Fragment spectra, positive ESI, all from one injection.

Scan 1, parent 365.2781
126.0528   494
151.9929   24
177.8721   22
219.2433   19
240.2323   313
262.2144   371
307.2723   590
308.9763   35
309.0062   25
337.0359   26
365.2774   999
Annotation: Lauramidopropyl betaine, CCCCCCCCCCCC(=O)NCCC[N+](C)(C)CC(=O)[O-] or a close isomer (C19H38N2O3, [M+Na]+). Retention 274 s.
Structure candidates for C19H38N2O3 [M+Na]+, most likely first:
  0.94 Lauramidopropyl betaine, CCCCCCCCCCCC(=O)NCCC[N+](C)(C)CC(=O)[O-]
  0.06 none of these
Fragment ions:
  m/z 365.2774 precursor
  m/z 307.2723 C17H36N2NaO+ (C2H2O2 lost)
  m/z 262.2144 C15H29NNaO+
  m/z 126.0528 C4H9NNaO2+

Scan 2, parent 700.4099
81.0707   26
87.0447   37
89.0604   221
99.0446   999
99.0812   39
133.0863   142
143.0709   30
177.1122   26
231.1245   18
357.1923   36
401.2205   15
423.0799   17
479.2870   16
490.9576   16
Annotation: Likely formula C32H58O15 ([M+NH4]+, ion C32H62NO15+). Likely class: Carboxylic acids and derivatives. Retention 282 s.
Fragment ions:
  m/z 133.0863 C6H13O3+
  m/z 99.0446 C5H7O2+
  m/z 89.0604 C4H9O2+

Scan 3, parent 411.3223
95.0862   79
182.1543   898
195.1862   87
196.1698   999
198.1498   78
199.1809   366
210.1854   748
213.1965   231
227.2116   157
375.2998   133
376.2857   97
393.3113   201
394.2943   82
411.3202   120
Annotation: Composition C23H43N2O4+; not identified further. Retention 292 s.
Fragment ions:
  m/z 411.3202 precursor
  m/z 376.2857 C23H38NO3+ (H2O + NH3 lost)
  m/z 213.1965 C12H25N2O+
  m/z 210.1854 C13H24NO+
  m/z 199.1809 C11H23N2O+
  m/z 198.1498 C11H20NO2+
  m/z 196.1698 C12H22NO+
  m/z 195.1862 C12H23N2+
  m/z 182.1543 C11H20NO+
  m/z 95.0862 C7H11+

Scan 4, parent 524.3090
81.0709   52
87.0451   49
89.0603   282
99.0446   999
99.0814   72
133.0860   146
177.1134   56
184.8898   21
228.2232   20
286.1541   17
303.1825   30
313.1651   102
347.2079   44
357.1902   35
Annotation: Likely formula C24H42O11 ([M+NH4]+, ion C24H46NO11+). Retention 281 s.
Fragment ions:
  m/z 347.2079 C17H31O7+
  m/z 177.1134 C8H17O4+
  m/z 133.0860 C6H13O3+
  m/z 99.0814 C6H11O+
  m/z 99.0446 C5H7O2+
  m/z 89.0603 C4H9O2+
  m/z 87.0451 C4H7O2+
  m/z 81.0709 C6H9+

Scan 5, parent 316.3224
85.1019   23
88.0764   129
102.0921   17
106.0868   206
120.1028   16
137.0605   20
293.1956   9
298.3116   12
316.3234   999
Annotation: Composition C19H42NO2+; not identified further. Retention 289 s.
Fragment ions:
  m/z 316.3234 precursor
  m/z 298.3116 C19H40NO+ (H2O lost)
  m/z 85.1019 C6H13+

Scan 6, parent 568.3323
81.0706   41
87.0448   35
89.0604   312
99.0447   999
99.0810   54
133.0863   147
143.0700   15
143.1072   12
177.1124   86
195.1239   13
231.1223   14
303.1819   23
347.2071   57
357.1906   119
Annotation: Likely formula C26H46O12 ([M+NH4]+, ion C26H50NO12+). Retention 281 s.
Fragment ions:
  m/z 347.2071 C17H31O7+
  m/z 177.1124 C8H17O4+
  m/z 133.0863 C6H13O3+
  m/z 99.0810 C6H11O+
  m/z 99.0447 C5H7O2+
  m/z 89.0604 C4H9O2+
  m/z 81.0706 C6H9+

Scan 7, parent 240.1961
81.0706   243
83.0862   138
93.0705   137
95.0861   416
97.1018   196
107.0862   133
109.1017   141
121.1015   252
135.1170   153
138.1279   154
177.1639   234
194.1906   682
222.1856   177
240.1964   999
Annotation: Composition C14H26NO2+; not identified further. Retention 275 s.
Fragment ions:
  m/z 240.1964 precursor
  m/z 222.1856 C14H24NO+ (H2O lost)
  m/z 194.1906 C13H24N+ (CH2O2 lost)
  m/z 177.1639 C13H21+ (CH5NO2 lost)
  m/z 138.1279 C9H16N+
  m/z 135.1170 C10H15+
  m/z 121.1015 C9H13+
  m/z 109.1017 C8H13+
  m/z 107.0862 C8H11+
  m/z 97.1018 C7H13+
  m/z 95.0861 C7H11+
  m/z 93.0705 C7H9+
  m/z 83.0862 C6H11+
  m/z 81.0706 C6H9+

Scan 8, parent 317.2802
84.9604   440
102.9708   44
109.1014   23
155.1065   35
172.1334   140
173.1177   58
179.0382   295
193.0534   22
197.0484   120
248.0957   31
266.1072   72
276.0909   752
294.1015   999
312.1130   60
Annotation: Unassigned. Retention 278 s.

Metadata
Acquired on: Q Exactive
This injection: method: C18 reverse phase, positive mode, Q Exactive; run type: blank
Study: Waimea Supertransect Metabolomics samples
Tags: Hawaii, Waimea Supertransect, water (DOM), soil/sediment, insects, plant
